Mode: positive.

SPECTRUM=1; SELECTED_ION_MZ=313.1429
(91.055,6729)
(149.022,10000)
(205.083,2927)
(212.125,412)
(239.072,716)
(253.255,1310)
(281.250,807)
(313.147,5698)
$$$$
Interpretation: No annotation. RT 188 s.

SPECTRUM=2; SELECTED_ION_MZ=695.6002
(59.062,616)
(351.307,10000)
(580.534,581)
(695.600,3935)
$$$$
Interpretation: Unassigned. RT 192 s.

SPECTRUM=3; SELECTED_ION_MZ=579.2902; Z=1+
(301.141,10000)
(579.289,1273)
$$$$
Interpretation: Ion formula C32H44NaO8+; adduct and structure open. RT 194 s.

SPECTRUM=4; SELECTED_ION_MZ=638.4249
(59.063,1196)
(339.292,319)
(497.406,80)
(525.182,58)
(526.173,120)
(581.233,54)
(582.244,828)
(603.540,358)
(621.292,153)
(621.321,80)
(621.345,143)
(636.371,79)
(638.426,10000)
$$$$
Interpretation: Unassigned. RT 194 s.

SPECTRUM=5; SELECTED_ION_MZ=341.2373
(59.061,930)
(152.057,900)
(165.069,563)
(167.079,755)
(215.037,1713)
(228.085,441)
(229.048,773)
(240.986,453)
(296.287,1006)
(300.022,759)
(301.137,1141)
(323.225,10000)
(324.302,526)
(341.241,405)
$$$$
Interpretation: Not annotated. RT 199 s.

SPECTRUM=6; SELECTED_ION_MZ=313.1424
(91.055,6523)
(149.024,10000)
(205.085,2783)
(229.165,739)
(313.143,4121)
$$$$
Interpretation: Unassigned. RT 203 s.

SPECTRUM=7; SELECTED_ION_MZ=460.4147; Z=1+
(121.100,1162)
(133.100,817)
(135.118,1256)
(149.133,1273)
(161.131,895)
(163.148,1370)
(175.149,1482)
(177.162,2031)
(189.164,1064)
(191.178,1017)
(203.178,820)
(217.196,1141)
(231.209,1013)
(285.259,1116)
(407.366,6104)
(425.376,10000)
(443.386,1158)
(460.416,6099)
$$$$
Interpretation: C30H54NO2+; most likely C30H50O2 as [M+NH4]+. No structure assigned. Class: Prenol lipids. RT 214 s.
Ranked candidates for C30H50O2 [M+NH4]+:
  diepoxysqualene, CC(=CCCC=C(C)CCC=C(C)CCC1OC1(C)C)CCC=C(C)CCC1OC1(C)C, p=15%
  CC(=CCCC=C(C)CCC1OC1(C)C)CCC=C(C)CCC=C(C)CCC1OC1(C)C, p=4%
  Lup-20(29)-ene-2alpha,3beta-diol, C=C(C)C1CCC2(C)CCC3(C)C(CCC4C5(C)CC(O)C(O)C(C)(C)C5CCC43C)C12, p=3%
  not listed, p=78%

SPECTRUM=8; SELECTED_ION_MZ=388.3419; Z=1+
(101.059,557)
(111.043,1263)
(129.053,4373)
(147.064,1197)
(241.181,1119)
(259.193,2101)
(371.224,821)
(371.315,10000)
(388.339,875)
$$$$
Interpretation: Ion formula C22H46NO4+; adduct and structure open. This ion alone may not settle the call. RT 219 s.

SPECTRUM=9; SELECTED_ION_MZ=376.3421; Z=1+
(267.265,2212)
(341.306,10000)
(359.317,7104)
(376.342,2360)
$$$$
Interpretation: C21H46NO4+; most likely C21H42O4 as [M+NH4]+. No structure assigned. Class: Glycerolipids. RT 224 s.

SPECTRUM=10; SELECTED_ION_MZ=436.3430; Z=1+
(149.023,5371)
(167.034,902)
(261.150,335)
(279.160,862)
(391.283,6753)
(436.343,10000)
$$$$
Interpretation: C26H46NO4+; most likely C26H42O4 as [M+NH4]+. No structure assigned. RT 243 s.

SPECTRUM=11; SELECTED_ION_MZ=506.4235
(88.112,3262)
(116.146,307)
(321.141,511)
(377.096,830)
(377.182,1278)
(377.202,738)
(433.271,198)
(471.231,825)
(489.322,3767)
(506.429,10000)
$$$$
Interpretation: Unassigned. RT 280 s.

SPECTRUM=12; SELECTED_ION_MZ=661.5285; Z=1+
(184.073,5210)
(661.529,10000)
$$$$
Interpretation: C36H74N2O6P+; most likely C36H73N2O6P as [M+H]+. No structure assigned. Class: Sphingolipids. RT 281 s.

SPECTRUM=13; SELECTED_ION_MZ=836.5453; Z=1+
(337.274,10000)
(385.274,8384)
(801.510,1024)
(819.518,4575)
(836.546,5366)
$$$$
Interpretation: C46H79NO10P+; most likely C46H75O10P as [M+NH4]+. No structure assigned. Class: Glycerophospholipids. RT 284 s.

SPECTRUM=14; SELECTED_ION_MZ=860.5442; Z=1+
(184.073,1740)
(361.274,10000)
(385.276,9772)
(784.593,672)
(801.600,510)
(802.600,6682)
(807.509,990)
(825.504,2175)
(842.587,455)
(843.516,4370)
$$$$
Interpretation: Ion formula C48H79NO10P+; adduct and structure open. Class: Glycerophospholipids. RT 290 s.

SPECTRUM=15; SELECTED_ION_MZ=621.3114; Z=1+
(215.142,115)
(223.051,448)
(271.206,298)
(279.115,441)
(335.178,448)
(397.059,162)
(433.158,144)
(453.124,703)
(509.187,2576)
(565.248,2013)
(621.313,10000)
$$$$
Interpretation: C33H51O7P2+; most likely C33H50O7P2 as [M+H]+. No structure assigned. Class: Benzene and substituted derivatives. RT 291 s.
Ranked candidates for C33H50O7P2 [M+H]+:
  CC(C)(C)c1ccc(OP2OCC3(CO2)COP(=O)(Oc2ccc(C(C)(C)C)cc2C(C)(C)C)OC3)c(C(C)(C)C)c1, p=30%
  CC(C)(C)c1ccc(OP2(=O)OCC3(CO2)COP(=O)(c2ccc(C(C)(C)C)cc2C(C)(C)C)OC3)c(C(C)(C)C)c1 (in silico), p=4%
  not listed, p=66%

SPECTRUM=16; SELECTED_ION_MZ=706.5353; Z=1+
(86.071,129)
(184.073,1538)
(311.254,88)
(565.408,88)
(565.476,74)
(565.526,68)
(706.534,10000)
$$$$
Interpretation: [M+H]+ of PC 30:0, C38H76NO8P (rule-based lipid annotation). Only the total of carbons and double bonds is known. RT 294 s.

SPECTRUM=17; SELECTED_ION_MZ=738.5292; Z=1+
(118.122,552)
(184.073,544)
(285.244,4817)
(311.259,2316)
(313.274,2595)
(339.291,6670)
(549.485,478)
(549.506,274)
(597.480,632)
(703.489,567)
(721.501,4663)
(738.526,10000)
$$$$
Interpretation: Best ion formula, uncertain: C38H77NO10P+. RT 297 s.

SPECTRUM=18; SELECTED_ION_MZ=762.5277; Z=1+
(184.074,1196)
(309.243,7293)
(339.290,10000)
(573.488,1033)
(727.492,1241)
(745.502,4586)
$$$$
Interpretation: C40H77NO10P+; most likely C40H73O10P as [M+NH4]+. No structure assigned. RT 297 s.

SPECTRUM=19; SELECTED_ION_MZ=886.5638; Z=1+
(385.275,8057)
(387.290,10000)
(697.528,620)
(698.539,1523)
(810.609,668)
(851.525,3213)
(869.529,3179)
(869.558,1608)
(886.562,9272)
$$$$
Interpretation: C50H81NO10P+; most likely C50H77O10P as [M+NH4]+. No structure assigned. Class: Glycerophospholipids. RT 303 s.

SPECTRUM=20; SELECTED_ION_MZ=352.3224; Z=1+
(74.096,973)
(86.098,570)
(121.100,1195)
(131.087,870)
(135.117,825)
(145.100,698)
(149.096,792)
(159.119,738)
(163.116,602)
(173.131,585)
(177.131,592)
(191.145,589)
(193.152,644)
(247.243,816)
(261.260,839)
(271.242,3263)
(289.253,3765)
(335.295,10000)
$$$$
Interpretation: Ion formula C22H42NO2+; adduct and structure open. RT 306 s.

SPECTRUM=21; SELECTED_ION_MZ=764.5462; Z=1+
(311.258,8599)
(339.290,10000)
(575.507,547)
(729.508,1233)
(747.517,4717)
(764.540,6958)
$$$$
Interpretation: Best ion formula, uncertain: C40H79NO10P+. RT 307 s.

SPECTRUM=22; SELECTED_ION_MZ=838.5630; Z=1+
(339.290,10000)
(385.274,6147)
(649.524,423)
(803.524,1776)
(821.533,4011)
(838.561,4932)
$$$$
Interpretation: Best ion formula, uncertain: C46H81NO10P+. RT 313 s.

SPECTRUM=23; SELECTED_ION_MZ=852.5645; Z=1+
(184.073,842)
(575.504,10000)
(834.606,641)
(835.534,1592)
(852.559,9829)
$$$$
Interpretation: C43H83NO13P+; most likely C43H79O13P as [M+NH4]+. No structure assigned. Class: Glycerophospholipids. RT 318 s.

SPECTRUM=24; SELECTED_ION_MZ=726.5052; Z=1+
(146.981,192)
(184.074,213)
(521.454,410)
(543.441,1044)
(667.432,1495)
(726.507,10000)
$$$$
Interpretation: [M+Na]+ of PC 30:1, C38H74NO8P. RT 322 s.

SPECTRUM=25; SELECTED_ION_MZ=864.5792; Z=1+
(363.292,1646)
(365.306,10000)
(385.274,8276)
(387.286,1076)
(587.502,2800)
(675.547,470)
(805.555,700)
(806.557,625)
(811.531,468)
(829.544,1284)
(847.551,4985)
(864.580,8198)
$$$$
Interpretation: Best ion formula, uncertain: C48H83NO10P+. RT 323 s.

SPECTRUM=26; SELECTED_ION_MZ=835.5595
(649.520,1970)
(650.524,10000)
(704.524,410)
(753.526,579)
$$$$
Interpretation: No confident match or formula. RT 328 s.

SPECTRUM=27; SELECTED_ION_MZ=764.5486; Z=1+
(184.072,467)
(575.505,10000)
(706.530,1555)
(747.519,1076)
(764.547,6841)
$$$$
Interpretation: PG 34:2, C40H75O10P, [M+NH4]+; phosphatidylglycerol (or its isomer BMP) by its class-specific fragments. Only the total of carbons and double bonds is known. RT 330 s.

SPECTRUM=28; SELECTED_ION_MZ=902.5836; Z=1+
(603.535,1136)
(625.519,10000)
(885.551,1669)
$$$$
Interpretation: C47H85NO13P+; most likely C47H81O13P as [M+NH4]+. No structure assigned. RT 331 s.

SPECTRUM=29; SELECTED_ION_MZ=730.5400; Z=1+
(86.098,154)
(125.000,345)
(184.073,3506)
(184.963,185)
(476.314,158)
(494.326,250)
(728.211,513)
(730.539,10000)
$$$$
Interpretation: [M+H]+ of PC 32:2, C40H76NO8P (rule-based lipid annotation). Only the total of carbons and double bonds is known. RT 332 s.

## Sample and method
Sample origin: Homo sapiens
Study design: Lipidomics of HuH-7_Lok liver cells with stable overexpression of NAFLD-associated genes (TM6SF2 wild type and E167K variant) or antisense knockdown, grown in delipidated serum medium and loaded with oleic acid. The design compares variant and wild-type overexpression with vector controls, and knockdown with scrambled controls.
Sample: medium: delipidated serum DMEM; material: cells; dose: 200 uM; strain: HuH-7_Lok; genotype: empty vector; time: 24 hours; method: positive mode QTOF; treatment: BSA-oleic acid
Study: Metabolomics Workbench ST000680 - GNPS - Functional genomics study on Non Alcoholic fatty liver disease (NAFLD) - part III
